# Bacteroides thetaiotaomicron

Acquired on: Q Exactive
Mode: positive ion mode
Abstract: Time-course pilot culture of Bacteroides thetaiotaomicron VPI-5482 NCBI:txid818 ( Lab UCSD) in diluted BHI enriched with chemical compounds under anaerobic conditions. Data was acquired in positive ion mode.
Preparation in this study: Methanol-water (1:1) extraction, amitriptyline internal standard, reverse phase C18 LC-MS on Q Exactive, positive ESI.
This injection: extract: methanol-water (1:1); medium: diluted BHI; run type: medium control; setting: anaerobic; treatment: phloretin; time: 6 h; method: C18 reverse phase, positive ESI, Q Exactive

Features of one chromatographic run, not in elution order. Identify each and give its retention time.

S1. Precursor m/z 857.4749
70.065 / 100 C4H8N+
230.114 / 38 C9H16N3O4+
227.103 / 25 C10H15N2O4+
344.182 / 25
217.134 / 23 C13H17N2O+
72.081 / 20 C4H10N+
199.108 / 18 C9H15N2O3+
199.143 / 12 C10H19N2O2+
171.149 / 11 C9H19N2O+
229.120 / 8
120.081 / 8 C8H10N+
86.097 / 7 C5H12N+
169.097 / 7 C8H13N2O2+
213.087 / 7 C9H13N2O4+
Result: Composition C42H65N8O11+; not identified further. Likely class: Carboxylic acids and derivatives. (p = 0.93). tR 5.7 min.

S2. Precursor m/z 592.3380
229.155 / 100 C11H21N2O3+
70.065 / 67 C4H8N+
237.124 / 41 C12H17N2O3+
265.119 / 20 C13H17N2O4+
72.081 / 11 C4H10N+
86.097 / 6 C5H12N+
136.076 / 6 C8H10NO+
101.071 / 3
183.150 / 3
328.223 / 3
364.188 / 2
120.081 / 2
227.102 / 2
199.108 / 2
Result: Composition C29H46N5O8+; not identified further. (p = 0.99). tR 4.7 min.

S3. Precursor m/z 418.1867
132.102 / 100 C6H14NO2+
287.092 / 80 C16H15O5+
181.050 / 62 C9H9O4+
86.097 / 62 C5H12N+
107.049 / 33 C7H7O+
139.039 / 32 C7H7O3+
193.050 / 8 C10H9O4+
163.039 / 7 C9H7O3+
269.081 / 2
Result: Composition C22H28NO7+; not identified further. (p = 0.94). tR 6.8 min.

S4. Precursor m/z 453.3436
227.176 / 100 C12H23N2O2+
86.097 / 33 C5H12N+
70.066 / 27 C4H8N+
229.155 / 25 C11H21N2O3+
199.181 / 11 C11H23N2O+
182.154 / 10 C11H20NO+
154.159 / 8 C10H20N+
114.092 / 2
116.071 / 2
Result: Composition C24H45N4O4+; not identified further. Likely class: Carboxylic acids and derivatives. (p = 0.99). tR 6.1 min.

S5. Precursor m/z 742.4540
70.066 / 100 C4H8N+
183.150 / 67 C10H19N2O+
211.144 / 43 C11H19N2O2+
127.087 / 38 C6H11N2O+
86.097 / 37 C5H12N+
155.081 / 34 C7H11N2O2+
120.081 / 15 C8H10N+
284.139 / 10 C16H18N3O2+
231.170 / 10 C11H23N2O3+
441.307 / 9 C22H41N4O5+
217.135 / 8
324.229 / 7 C17H30N3O3+
302.151 / 7 C16H20N3O3+
116.071 / 6 C5H10NO2+
Result: Ion C38H60N7O8+, likely [M+H]+ of C38H59N7O8; structure open. Likely class: Polypeptides. (p = 0.98). tR 6.5 min.
Candidates for C38H59N7O8 [M+H]+, with the chance of each: 48% CCC(C)C(NC(=O)C(NC(=O)C1CCCN1C(=O)C(Cc1ccccc1)NC(=O)C1CCCN1C(=O)CN)C(C)CC)C(=O)NC(C(=O)O)C(C)C | 12% CCC(C)C(NC(=O)C1CCCN1C(=O)C(Cc1ccccc1)NC(=O)C1CCCN1C(=O)CN)C(=O)NC(CC(C)C)C(=O)NC(C(=O)O)C(C)C | 40% none of these

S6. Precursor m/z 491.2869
70.065 / 100 C4H8N+
263.139 / 74 C14H19N2O3+
279.134 / 20 C14H19N2O4+
72.081 / 18 C4H10N+
201.123 / 8 C9H17N2O3+
86.097 / 6 C5H12N+
229.119 / 4
102.055 / 3
183.149 / 3
166.086 / 3
185.165 / 2
169.134 / 2
120.081 / 2
197.129 / 2
Result: Ion C25H39N4O6+, likely [M+H]+ of C25H38N4O6; structure open. (p = 0.98). tR 4.0 min.

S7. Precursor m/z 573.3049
70.066 / 100 C4H8N+
229.155 / 65 C11H21N2O3+
198.087 / 18 C8H12N3O3+
120.081 / 15 C8H10N+
127.087 / 8 C6H11N2O+
217.134 / 8 C13H17N2O+
155.082 / 7 C7H11N2O2+
317.161 / 6
86.097 / 6 C5H12N+
274.156 / 5 C15H20N3O2+
183.149 / 4
107.049 / 3
478.495 / 3
153.066 / 2
Result: Ion C28H41N6O7+, likely [M+H]+ of C28H40N6O7; structure open. (p = 0.96). tR 6.7 min.

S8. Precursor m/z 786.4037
70.066 / 100 C4H8N+
344.182 / 33 C15H26N3O6+
227.103 / 28 C10H15N2O4+
199.108 / 20 C9H15N2O3+
217.134 / 13 C13H17N2O+
230.114 / 7 C9H16N3O4+
188.074 / 6
229.119 / 6 C10H17N2O4+
245.129 / 5 C14H17N2O2+
120.081 / 4 C8H10N+
296.161 / 4
86.097 / 4 C5H12N+
229.155 / 4 C11H21N2O3+
72.081 / 4
Result: Composition C38H56N7O11+; not identified further. (p = 0.94). tR 6.9 min.

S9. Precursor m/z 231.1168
183.113 / 100 C9H15N2O2+ (CH4S lost)
155.118 / 13 C8H15N2O+ (C2H4OS lost)
86.097 / 10 C5H12N+
127.087 / 6 C6H11N2O+
72.081 / 5 C4H10N+
231.116 / 3 precursor
101.071 / 2
138.092 / 2
Result: Composition C10H19N2O2S+; not identified further. Likely class: Carboximidic acids and derivatives. (p = 1.00). tR 4.4 min.

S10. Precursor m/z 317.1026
107.049 / 100 C7H7O+
211.060 / 20 C10H11O5+
193.050 / 14 C10H9O4+
151.039 / 11 C8H7O3+
317.103 / 7 precursor
299.091 / 3
Result: Ion C17H17O6+, likely [M+H]+ of C17H16O6; structure open. (p = 0.93). tR 7.7 min.

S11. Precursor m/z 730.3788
70.066 / 100 C4H8N+
245.112 / 42 C8H15N5O4+•
217.135 / 20 C13H17N2O+
86.097 / 15 C5H12N+
230.114 / 14 C9H16N3O4+
316.150 / 14 C13H22N3O6+
227.103 / 11 C10H15N2O4+
72.081 / 10 C4H10N+
120.081 / 9 C8H10N+
143.119 / 9 C7H15N2O+
199.108 / 8 C9H15N2O3+
171.113 / 6 C8H15N2O2+
129.102 / 6 C6H13N2O+
169.097 / 6 C8H13N2O2+
Result: Ion C35H52N7O10+, likely [M+H]+ of C35H51N7O10; structure open. Likely class: Carboxylic acids and derivatives. (p = 0.92). tR 4.6 min.
Candidates for C35H51N7O10 [M+H]+, with the chance of each: 15% CC(C)CC(NC(=O)CN)C(=O)NC(C)C(=O)N1CCCC1C(=O)NC(Cc1ccccc1)C(=O)N1CCCC1C(=O)NC(CCC(=O)O)C(=O)O (in silico) | 85% none of these

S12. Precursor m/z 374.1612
100.076 / 100 C5H10NO+
208.097 / 48 C11H14NO3+
374.160 / 46 precursor
107.049 / 43 C7H7O+
56.050 / 27 C3H6N+
191.070 / 16 C11H11O3+
170.060 / 15 C11H8NO+
86.097 / 14 C5H12N+
356.150 / 13 C20H22NO5+ (H2O lost)
70.065 / 12 C4H8N+
116.071 / 10 C5H10NO2+
82.065 / 8 C5H8N+
190.087 / 7 C11H12NO2+
181.050 / 5 C9H9O4+
Result: Formula only (level 4): C20H23NO6, [M+H]+. tR 5.6 min.
